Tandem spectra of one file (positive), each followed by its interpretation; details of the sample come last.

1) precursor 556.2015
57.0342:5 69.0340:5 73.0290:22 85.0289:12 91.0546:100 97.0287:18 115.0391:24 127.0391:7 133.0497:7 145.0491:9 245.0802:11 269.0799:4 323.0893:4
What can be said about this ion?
Likely formula C25H30O13 ([M+NH4]+, ion C25H34NO13+). Eluted at 4.8 min.
Chance of each structure for C25H30O13 [M+NH4]+: O=C(OCc1ccccc1)c1cc(O)ccc1OC1OC(COC2OCC(O)C(O)C2O)C(O)C(O)C1O (in silico): 0.08; O=C(OCc1ccccc1)c1c(O)cccc1OC1OC(COC2OCC(O)C(O)C2O)C(O)C(O)C1O (in silico): 0.05; O=C(OCc1ccccc1)c1ccc(OC2OC(COC3OCC(O)C(O)C3O)C(O)C(O)C2O)cc1O: 0.04; something else: 0.83

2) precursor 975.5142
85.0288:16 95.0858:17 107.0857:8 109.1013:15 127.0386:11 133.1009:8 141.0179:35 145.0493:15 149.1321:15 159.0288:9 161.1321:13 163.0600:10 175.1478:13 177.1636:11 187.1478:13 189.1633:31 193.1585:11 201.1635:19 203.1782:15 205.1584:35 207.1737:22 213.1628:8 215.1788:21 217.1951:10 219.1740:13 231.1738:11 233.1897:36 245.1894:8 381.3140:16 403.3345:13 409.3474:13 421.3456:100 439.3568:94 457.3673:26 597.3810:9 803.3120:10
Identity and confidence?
Likely formula C48H78O20 ([M+H]+, ion C48H79O20+). Eluted at 4.9 min.

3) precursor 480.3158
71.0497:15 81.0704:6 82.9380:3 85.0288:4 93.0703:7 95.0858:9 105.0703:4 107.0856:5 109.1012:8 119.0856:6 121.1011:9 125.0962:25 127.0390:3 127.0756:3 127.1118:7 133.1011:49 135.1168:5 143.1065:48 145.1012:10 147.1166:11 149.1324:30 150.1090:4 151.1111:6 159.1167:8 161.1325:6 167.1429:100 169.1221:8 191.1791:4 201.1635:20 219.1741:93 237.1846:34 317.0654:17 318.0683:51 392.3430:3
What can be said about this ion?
Likely formula C23H42O9 ([M+NH4]+, ion C23H46NO9+). Eluted at 4.6 min.

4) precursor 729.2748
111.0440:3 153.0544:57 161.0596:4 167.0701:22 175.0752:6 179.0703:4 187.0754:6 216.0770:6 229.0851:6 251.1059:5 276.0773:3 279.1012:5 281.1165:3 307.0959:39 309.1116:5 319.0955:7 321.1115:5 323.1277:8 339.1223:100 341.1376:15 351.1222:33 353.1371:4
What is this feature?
Composition C37H45O15+; not identified further. Eluted at 4.7 min.

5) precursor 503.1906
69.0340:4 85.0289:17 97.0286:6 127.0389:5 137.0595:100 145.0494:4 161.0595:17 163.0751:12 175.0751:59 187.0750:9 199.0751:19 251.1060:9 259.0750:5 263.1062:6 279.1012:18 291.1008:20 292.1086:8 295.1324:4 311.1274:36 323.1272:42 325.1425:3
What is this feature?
Composition C26H31O10+; not identified further. Eluted at 4.8 min.

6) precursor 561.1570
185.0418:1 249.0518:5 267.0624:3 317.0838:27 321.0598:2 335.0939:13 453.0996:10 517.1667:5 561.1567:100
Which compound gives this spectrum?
Likely formula C25H30O13 ([M+Na]+, ion C25H30NaO13+). Eluted at 4.9 min.
Chance of each structure for C25H30O13 [M+Na]+: O=C(OCc1ccccc1)c1c(O)cccc1OC1OC(COC2OCC(O)C(O)C2O)C(O)C(O)C1O (in silico): 0.15; O=C(OCc1ccccc1)c1c(O)cccc1OC1OC(COC2OCC(O)(CO)C2O)C(O)C(O)C1O: 0.08; something else: 0.77

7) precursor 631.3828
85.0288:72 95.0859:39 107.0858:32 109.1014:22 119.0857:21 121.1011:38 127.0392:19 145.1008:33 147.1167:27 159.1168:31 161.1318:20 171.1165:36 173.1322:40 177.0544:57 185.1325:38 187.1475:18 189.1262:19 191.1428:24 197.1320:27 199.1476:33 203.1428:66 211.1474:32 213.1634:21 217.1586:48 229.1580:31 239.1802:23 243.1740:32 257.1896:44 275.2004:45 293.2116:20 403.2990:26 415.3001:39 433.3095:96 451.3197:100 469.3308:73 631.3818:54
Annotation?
Composition C36H55O9+; not identified further. Eluted at 4.4 min.

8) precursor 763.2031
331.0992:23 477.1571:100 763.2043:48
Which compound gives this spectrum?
Clitorin, CC1OC(OCC2OC(Oc3c(-c4ccc(O)cc4)oc4cc(O)cc(O)c4c3=O)C(OC3OC(C)C(O)C(O)C3O)C(O)C2O)C(O)C(O)C1O or a close isomer (C33H40O19, [M+Na]+). Eluted at 4.2 min.
Chance of each structure for C33H40O19 [M+Na]+: Clitorin, CC1OC(OCC2OC(Oc3c(-c4ccc(O)cc4)oc4cc(O)cc(O)c4c3=O)C(OC3OC(C)C(O)C(O)C3O)C(O)C2O)C(O)C(O)C1O: 0.22; CC1OC(OCC2OC(Oc3c(-c4ccc(O)cc4)oc4cc(O)cc(O)c4c3=O)C(O)C(OC3OC(C)C(O)C(O)C3O)C2O)C(O)C(O)C1O: 0.09; something else: 0.69

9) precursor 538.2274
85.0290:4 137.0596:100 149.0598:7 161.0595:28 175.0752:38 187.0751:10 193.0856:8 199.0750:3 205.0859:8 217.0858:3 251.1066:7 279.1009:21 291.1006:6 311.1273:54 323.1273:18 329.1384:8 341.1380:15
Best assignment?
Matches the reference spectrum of Dehydrodiconiferyl alcohol 4-O-beta-D-glucopyranoside. Formula C26H32O11, ion [M+NH4]+, structure COc1cc(C2Oc3c(OC)cc(C=CCO)cc3C2CO)ccc1OC1OC(CO)C(O)C(O)C1O. Regioisomers cannot be ruled out by MS2. Eluted at 4.4 min.

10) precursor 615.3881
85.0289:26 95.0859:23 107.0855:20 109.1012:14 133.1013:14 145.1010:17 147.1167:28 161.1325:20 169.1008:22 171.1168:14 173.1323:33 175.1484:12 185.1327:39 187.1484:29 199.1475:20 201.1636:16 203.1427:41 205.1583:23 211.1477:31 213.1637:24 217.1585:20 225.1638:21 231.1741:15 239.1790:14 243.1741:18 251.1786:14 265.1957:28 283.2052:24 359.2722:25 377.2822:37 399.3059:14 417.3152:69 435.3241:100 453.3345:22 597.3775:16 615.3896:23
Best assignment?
Composition C36H55O8+; not identified further. Eluted at 4.3 min.

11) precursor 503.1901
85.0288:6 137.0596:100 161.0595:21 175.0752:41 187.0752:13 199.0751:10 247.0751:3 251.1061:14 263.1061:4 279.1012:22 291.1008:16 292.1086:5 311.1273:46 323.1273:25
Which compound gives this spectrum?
Composition C26H31O10+; not identified further. Eluted at 4.4 min.

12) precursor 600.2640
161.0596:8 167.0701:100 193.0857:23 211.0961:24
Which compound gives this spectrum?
Likely formula C28H38O13 ([M+NH4]+, ion C28H42NO13+). Eluted at 4.6 min.
Chance of each structure for C28H38O13 [M+NH4]+: COc1cc(C=CCO)cc(OC)c1OC(CO)Cc1cc(OC)c(OC2OC(CO)C(O)C(O)C2O)c(OC)c1 (in silico): 0.07; COc1cc(CC(COC2OC(CO)C(O)C(O)C2O)Oc2c(OC)cc(C=CCO)cc2OC)cc(OC)c1O (in silico): 0.04; something else: 0.89

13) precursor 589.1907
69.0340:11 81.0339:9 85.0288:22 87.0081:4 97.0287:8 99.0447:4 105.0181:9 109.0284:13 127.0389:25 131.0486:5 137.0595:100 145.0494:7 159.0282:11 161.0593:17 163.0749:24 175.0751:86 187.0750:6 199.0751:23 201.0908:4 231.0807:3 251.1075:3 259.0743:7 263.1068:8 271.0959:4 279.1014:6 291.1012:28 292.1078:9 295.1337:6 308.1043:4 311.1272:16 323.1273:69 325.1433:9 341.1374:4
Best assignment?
Composition C29H33O13+; not identified further. Eluted at 5.0 min.

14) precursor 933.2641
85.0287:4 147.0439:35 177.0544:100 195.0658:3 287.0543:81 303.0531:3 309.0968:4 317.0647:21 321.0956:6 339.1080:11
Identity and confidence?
Composition C43H49O23+; not identified further. Eluted at 4.6 min.

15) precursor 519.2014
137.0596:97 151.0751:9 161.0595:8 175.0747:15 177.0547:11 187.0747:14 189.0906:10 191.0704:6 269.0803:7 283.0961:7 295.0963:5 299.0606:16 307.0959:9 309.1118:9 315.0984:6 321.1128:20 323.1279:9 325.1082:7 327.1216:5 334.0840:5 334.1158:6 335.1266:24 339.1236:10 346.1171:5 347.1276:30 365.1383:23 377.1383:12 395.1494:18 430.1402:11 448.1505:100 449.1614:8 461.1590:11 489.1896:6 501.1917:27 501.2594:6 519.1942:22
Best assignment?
Composition C30H31O8+; not identified further. Eluted at 4.8 min.

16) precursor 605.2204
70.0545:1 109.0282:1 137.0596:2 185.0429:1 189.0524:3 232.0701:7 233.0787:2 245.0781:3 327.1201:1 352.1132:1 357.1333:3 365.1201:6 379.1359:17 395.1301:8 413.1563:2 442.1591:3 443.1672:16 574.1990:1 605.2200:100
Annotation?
Likely formula C28H38O13 ([M+Na]+, ion C28H38NaO13+). Eluted at 4.6 min.
Chance of each structure for C28H38O13 [M+Na]+: COc1cc(C=CCO)cc(OC)c1OC(CO)Cc1cc(OC)c(OC2OC(CO)C(O)C(O)C2O)c(OC)c1 (in silico): 0.16; COc1cc(C=CCO)cc(OC)c1OC(C)C(O)c1cc(OC)c(OC2OC(CO)C(O)C(O)C2O)c(OC)c1: 0.07; something else: 0.77

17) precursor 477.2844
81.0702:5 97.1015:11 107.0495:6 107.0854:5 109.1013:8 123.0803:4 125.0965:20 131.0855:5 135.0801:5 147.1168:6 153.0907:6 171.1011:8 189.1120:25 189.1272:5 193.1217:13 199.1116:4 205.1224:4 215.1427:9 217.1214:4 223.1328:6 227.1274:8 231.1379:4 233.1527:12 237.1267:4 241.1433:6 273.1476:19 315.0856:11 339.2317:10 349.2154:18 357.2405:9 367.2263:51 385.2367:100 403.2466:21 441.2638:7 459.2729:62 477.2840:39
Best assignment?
Composition C27H41O7+; not identified further. Eluted at 4.9 min.

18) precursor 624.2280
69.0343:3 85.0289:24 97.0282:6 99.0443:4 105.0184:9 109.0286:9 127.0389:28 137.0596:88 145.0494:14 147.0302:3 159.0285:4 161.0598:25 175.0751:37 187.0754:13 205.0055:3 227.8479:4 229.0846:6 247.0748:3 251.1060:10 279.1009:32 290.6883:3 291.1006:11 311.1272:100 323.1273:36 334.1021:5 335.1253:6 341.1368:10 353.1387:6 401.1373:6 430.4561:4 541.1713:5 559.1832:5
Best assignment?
Likely formula C29H34O14 ([M+NH4]+, ion C29H38NO14+). Eluted at 4.7 min.

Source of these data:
Source: Cladrastis kentukea
Acquired on: Orbitrap Fusion
Setting: botanical garden, adult live plants
Material: leaf
Data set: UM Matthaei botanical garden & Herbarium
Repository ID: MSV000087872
